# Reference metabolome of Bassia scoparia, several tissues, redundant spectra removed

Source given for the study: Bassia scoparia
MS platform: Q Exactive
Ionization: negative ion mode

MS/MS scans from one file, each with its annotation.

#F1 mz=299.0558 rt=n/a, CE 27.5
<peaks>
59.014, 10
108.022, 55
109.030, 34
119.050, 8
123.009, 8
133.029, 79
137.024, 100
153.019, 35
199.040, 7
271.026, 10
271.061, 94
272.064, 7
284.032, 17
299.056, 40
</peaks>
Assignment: Composition C16H11O6-; not identified further. Estimated probability 1.00.
Peak formulas, by exact mass: 59.014 C2H3O2- | 108.022 C6H4O2-• | 109.030 C6H5O2- | 119.050 C8H7O- | 133.029 C8H5O2- | 137.024 C7H5O3- | 153.019 C7H5O4- | 199.040 C12H7O3- | 271.061 C15H11O5- | 299.056 C16H11O6- precursor

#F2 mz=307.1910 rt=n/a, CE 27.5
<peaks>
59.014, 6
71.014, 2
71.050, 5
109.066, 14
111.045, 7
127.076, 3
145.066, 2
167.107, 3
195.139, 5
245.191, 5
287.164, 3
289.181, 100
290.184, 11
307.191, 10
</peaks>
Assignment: Composition C18H27O4-; not identified further. Estimated probability 1.00.
Peak formulas, by exact mass: 59.014 C2H3O2- | 71.050 C4H7O- | 109.066 C7H9O- | 111.045 C6H7O2- | 195.139 C12H19O2- | 289.181 C18H25O3- | 307.191 C18H27O4- precursor

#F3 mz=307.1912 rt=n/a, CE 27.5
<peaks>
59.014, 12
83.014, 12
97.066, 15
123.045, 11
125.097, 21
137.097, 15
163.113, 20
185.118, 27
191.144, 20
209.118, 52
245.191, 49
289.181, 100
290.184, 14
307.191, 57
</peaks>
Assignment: Composition C18H27O4-; not identified further. Estimated probability 1.00.
Peak formulas, by exact mass: 59.014 C2H3O2- | 83.014 C4H3O2- | 97.066 C6H9O- | 123.045 C7H7O2- | 125.097 C8H13O- | 137.097 C9H13O- | 163.113 C11H15O- | 185.118 C10H17O3- | 191.144 C13H19O- | 209.118 C12H17O3- | 289.181 C18H25O3- | 307.191 C18H27O4- precursor

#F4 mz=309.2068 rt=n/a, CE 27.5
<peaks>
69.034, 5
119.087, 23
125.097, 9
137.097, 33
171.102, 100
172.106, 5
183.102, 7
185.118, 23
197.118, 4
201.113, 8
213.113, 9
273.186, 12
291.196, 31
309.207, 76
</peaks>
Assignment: Composition C18H29O4-; not identified further. Likely class: Fatty Acyls. Estimated probability 1.00.
Peak formulas, by exact mass: 69.034 C4H5O- | 119.087 C9H11- | 125.097 C8H13O- | 137.097 C9H13O- | 171.102 C9H15O3- | 183.102 C10H15O3- | 185.118 C10H17O3- | 197.118 C11H17O3- | 213.113 C11H17O4- | 309.207 C18H29O4- precursor

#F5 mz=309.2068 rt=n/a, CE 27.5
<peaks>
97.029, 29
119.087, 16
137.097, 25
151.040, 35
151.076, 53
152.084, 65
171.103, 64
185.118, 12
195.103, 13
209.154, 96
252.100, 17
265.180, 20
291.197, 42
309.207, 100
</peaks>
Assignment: Composition C18H29O4-; not identified further. Estimated probability 1.00.
Peak formulas, by exact mass: 97.029 C5H5O2- | 119.087 C9H11- | 137.097 C9H13O- | 151.040 C8H7O3- | 151.076 C9H11O2- | 152.084 C9H12O2-• | 171.103 C9H15O3- | 185.118 C10H17O3- | 195.103 C11H15O3- | 209.154 C13H21O2- | 291.197 C18H27O3- | 309.207 C18H29O4- precursor

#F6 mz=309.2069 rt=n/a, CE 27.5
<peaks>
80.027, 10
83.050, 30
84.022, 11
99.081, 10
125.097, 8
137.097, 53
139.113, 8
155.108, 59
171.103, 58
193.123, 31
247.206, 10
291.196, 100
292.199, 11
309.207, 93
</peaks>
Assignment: Composition C18H29O4-; not identified further. Estimated probability 1.00.
Peak formulas, by exact mass: 80.027 C5H4O-• | 83.050 C5H7O- | 99.081 C6H11O- | 125.097 C8H13O- | 137.097 C9H13O- | 139.113 C9H15O- | 155.108 C9H15O2- | 171.103 C9H15O3- | 193.123 C12H17O2- | 291.196 C18H27O3- | 309.207 C18H29O4- precursor

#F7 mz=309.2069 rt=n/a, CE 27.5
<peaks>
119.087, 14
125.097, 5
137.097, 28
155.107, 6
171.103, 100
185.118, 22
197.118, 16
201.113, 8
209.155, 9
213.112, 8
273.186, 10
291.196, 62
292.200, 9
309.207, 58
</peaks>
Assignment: Composition C18H29O4-; not identified further. Likely class: Fatty Acyls. Estimated probability 1.00.
Peak formulas, by exact mass: 119.087 C9H11- | 125.097 C8H13O- | 137.097 C9H13O- | 155.107 C9H15O2- | 171.103 C9H15O3- | 185.118 C10H17O3- | 197.118 C11H17O3- | 201.113 C10H17O4- | 209.155 C13H21O2- | 273.186 C18H25O2- | 291.196 C18H27O3- | 309.207 C18H29O4- precursor

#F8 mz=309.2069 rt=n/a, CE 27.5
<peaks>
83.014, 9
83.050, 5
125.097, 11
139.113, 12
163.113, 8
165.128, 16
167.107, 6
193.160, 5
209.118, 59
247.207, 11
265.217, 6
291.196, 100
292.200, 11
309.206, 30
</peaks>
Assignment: Composition C18H29O4-; not identified further. Likely class: Fatty Acyls. Estimated probability 1.00.
Peak formulas, by exact mass: 83.014 C4H3O2- | 83.050 C5H7O- | 125.097 C8H13O- | 139.113 C9H15O- | 163.113 C11H15O- | 165.128 C11H17O- | 167.107 C10H15O2- | 193.160 C13H21O- | 209.118 C12H17O3- | 247.207 C17H27O- | 265.217 C17H29O2- | 291.196 C18H27O3- | 309.206 C18H29O4- precursor

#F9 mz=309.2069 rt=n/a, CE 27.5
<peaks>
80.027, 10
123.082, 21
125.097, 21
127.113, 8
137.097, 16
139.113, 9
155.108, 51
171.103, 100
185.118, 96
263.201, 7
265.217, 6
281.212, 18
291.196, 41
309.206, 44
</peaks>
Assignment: Composition C18H29O4-; not identified further. Estimated probability 1.00.
Peak formulas, by exact mass: 123.082 C8H11O- | 125.097 C8H13O- | 127.113 C8H15O- | 137.097 C9H13O- | 139.113 C9H15O- | 155.108 C9H15O2- | 171.103 C9H15O3- | 185.118 C10H17O3- | 265.217 C17H29O2- | 291.196 C18H27O3- | 309.206 C18H29O4- precursor

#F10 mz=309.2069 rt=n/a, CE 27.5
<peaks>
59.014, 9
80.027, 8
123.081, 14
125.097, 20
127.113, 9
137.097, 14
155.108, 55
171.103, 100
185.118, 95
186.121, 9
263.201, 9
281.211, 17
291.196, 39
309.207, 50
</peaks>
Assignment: Composition C18H29O4-; not identified further. Estimated probability 1.00.
Peak formulas, by exact mass: 59.014 C2H3O2- | 123.081 C8H11O- | 125.097 C8H13O- | 127.113 C8H15O- | 137.097 C9H13O- | 155.108 C9H15O2- | 171.103 C9H15O3- | 185.118 C10H17O3- | 309.207 C18H29O4- precursor

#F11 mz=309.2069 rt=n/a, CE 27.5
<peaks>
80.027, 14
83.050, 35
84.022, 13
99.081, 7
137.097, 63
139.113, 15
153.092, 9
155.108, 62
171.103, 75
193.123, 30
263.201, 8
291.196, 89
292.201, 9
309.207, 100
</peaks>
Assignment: Composition C18H29O4-; not identified further. Estimated probability 1.00.
Peak formulas, by exact mass: 80.027 C5H4O-• | 83.050 C5H7O- | 99.081 C6H11O- | 137.097 C9H13O- | 139.113 C9H15O- | 153.092 C9H13O2- | 155.108 C9H15O2- | 171.103 C9H15O3- | 193.123 C12H17O2- | 263.201 C17H27O2- | 291.196 C18H27O3- | 309.207 C18H29O4- precursor

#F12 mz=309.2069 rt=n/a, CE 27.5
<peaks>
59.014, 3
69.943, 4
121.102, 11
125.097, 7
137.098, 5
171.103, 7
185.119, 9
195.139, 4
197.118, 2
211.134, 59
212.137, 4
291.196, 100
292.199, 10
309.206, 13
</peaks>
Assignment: Composition C18H29O4-; not identified further. Likely class: Fatty Acyls. Estimated probability 1.00.
Peak formulas, by exact mass: 121.102 C9H13- | 125.097 C8H13O- | 137.098 C9H13O- | 171.103 C9H15O3- | 185.119 C10H17O3- | 211.134 C12H19O3- | 291.196 C18H27O3- | 309.206 C18H29O4- precursor
